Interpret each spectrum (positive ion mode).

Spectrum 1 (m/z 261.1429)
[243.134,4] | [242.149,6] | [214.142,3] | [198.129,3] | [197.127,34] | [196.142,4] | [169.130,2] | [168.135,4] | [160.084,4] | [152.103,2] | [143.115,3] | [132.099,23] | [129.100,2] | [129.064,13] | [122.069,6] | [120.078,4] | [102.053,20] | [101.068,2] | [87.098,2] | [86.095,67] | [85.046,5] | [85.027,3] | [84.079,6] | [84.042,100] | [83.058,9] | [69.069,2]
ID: Ion C11H21N2O5+, likely [M+H]+ of C11H20N2O5; structure open. Likely class: Carboxylic acids and derivatives. Observed at 0.6 min.
Structure candidates for C11H20N2O5 [M+H]+, most likely first: glutamylisoleucine, CCC(C)C(NC(=O)C(N)CCC(=O)O)C(=O)O 43%; Glu-Leu, CC(C)CC(NC(=O)C(N)CCC(=O)O)C(=O)O 3%; gamma-Glu-Ile, CCC(C)C(NC(=O)CCC(N)C(=O)O)C(=O)O 3%; other 51%

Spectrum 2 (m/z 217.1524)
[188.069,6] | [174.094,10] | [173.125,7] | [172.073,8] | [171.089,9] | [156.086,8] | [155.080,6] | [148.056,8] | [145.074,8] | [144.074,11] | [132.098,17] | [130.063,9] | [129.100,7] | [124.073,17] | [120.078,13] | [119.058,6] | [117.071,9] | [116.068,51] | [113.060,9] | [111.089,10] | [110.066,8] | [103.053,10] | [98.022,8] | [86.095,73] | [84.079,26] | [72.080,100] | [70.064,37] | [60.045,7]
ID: Assigned ions: 111.089 C6H11N2+, 103.053 C8H7+, 86.095 C5H12N+, 84.079 C5H10N+, 72.080 C4H10N+, 70.064 C4H8N+. Ion C10H21N2O3+, likely [M+H]+ of C10H20N2O3; structure open. Likely class: Carboxylic acids and derivatives. Observed at 0.6 min.

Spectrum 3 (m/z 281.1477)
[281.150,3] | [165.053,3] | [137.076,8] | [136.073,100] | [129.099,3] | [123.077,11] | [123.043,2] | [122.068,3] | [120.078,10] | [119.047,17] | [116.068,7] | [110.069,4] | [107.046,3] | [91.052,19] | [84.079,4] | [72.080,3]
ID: Peaks explained: 136.073 C8H10NO+, 91.052 C7H7+. C14H20N2O4, [M+H]+: Tyrosyl-Valine or an isomer (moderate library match). CC(C)C(NC(=O)C(N)Cc1ccc(O)cc1)C(=O)O. Compound class: Organic acids and derivatives > Carboxylic acids and derivatives. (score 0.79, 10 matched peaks). Observed at 0.6 min.

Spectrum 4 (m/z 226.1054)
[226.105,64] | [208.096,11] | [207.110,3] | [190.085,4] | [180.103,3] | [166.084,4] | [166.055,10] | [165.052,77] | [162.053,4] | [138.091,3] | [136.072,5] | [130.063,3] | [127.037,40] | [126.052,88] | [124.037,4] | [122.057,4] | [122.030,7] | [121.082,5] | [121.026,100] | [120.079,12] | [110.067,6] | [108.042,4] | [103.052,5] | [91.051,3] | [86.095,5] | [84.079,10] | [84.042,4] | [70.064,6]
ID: Main product ions: 165.052 C9H9O3+, 127.037 C6H7O3+, 126.052 C6H8NO2+, 121.026 C7H5O2+. Ion C11H16NO4+, likely [M+H]+ of C11H15NO4; structure open. Observed at 0.6 min.

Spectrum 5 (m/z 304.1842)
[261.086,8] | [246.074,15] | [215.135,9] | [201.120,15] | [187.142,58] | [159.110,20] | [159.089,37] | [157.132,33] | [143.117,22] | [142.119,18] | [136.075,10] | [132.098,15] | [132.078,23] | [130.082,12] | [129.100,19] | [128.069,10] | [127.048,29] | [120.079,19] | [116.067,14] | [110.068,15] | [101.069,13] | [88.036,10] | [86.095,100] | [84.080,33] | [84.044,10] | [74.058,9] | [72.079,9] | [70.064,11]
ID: Ion C13H26N3O5+, likely [M+H]+ of C13H25N3O5; structure open. Observed at 0.6 min.

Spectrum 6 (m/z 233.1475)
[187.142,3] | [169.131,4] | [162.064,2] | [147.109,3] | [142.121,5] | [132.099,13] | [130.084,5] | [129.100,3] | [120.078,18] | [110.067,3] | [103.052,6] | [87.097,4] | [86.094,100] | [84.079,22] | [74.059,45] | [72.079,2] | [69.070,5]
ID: Ion C10H21N2O4+, likely [M+H]+ of C10H20N2O4; structure open. Likely class: Carboxylic acids and derivatives. Observed at 0.6 min.
Structure candidates for C10H20N2O4 [M+H]+, most likely first: Thr-Ile, CCC(C)C(NC(=O)C(N)C(C)O)C(=O)O 18%; Threonylleucine, CC(C)CC(NC(=O)C(N)C(C)O)C(=O)O 6%; other 76%

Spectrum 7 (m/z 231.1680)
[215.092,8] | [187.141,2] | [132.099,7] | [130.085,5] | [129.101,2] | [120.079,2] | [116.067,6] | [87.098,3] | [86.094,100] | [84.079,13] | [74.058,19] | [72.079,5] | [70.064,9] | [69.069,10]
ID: Ion C11H23N2O3+, likely [M+H]+ of C11H22N2O3; structure open. Likely class: Carboxylic acids and derivatives. Observed at 0.6 min.
Structure candidates for C11H22N2O3 [M+H]+, most likely first: Leucylvaline, CC(C)CC(N)C(=O)NC(C(=O)O)C(C)C 20%; other 80%

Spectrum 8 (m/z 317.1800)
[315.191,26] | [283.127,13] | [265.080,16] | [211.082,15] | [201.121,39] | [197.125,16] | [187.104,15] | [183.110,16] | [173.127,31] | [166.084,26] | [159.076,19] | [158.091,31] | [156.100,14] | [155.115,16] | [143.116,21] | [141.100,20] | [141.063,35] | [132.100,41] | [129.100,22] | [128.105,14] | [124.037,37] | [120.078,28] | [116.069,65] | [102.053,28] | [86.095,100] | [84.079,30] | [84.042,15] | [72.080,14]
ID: Fragments: 201.121 C9H17N2O3+, 173.127 C8H17N2O2+, 132.100 C6H14NO2+, 124.037 C6H6NO2+, 116.069 C5H10NO2+, 86.095 C5H12N+. Ion C13H25N4O5+, likely [M+H]+ of C13H24N4O5; structure open. Observed at 0.7 min.

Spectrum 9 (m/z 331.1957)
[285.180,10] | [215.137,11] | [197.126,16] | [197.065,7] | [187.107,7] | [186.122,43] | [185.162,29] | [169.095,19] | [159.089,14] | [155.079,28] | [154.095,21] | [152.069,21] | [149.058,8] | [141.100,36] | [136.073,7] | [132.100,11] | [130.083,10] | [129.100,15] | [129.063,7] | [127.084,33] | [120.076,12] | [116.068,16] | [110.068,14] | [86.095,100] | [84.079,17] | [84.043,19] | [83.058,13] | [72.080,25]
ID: Main product ions: 186.122 C8H16N3O2+, 86.095 C5H12N+. Ion C14H27N4O5+, likely [M+H]+ of C14H26N4O5; structure open. Observed at 0.8 min.

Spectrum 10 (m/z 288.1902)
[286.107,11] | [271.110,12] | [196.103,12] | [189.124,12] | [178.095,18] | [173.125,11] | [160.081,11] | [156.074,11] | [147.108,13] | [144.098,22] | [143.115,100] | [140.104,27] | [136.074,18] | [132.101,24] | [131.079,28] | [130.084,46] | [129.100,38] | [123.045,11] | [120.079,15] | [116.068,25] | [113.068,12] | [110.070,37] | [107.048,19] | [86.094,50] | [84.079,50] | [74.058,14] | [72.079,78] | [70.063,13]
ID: Main product ions: 143.115 C7H15N2O+, 84.079 C5H10N+, 72.079 C4H10N+. Ion C13H26N3O4+, likely [M+H]+ of C13H25N3O4; structure open. Observed at 0.9 min.
Structure candidates for C13H25N3O4 [M+H]+, most likely first: Gly-Ile-Val, CCC(C)C(NC(=O)CN)C(=O)NC(C(=O)O)C(C)C 7%; Gly-Val-Ile, CCC(C)C(NC(=O)C(NC(=O)CN)C(C)C)C(=O)O 5%; Gly-Leu-Val, CC(C)CC(NC(=O)CN)C(=O)NC(C(=O)O)C(C)C 4%; other 84%

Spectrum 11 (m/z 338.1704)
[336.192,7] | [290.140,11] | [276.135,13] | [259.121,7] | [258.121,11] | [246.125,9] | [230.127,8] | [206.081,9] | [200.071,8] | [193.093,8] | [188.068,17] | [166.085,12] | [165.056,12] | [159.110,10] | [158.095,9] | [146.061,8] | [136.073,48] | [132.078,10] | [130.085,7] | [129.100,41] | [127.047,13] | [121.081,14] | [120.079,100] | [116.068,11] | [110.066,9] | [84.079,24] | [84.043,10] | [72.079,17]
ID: Main product ions: 188.068 C11H10NO2+, 136.073 C8H10NO+, 129.100 C6H13N2O+, 72.079 C4H10N+. Ion C16H24N3O5+, likely [M+H]+ of C16H23N3O5; structure open. Observed at 1.0 min.

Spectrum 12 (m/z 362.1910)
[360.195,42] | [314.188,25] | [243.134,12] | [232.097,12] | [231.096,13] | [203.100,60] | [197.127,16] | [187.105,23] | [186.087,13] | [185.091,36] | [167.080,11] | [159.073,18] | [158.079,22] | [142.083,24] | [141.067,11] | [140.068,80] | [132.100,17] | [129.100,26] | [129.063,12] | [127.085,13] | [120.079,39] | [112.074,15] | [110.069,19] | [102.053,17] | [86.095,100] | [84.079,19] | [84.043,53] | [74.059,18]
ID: Main product ions: 203.100 C8H15N2O4+, 140.068 C7H10NO2+, 86.095 C5H12N+, 84.043 C4H6NO+. Ion C15H28N3O7+, likely [M+H]+ of C15H27N3O7; structure open. Observed at 1.1 min.

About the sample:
Organism: Homo sapiens
Mass spectrometer: maXis
Preparation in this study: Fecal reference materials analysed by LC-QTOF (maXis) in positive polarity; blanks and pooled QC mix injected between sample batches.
Material: homogenized human fecal material
Method: positive polarity, maXis Q-TOF
Title: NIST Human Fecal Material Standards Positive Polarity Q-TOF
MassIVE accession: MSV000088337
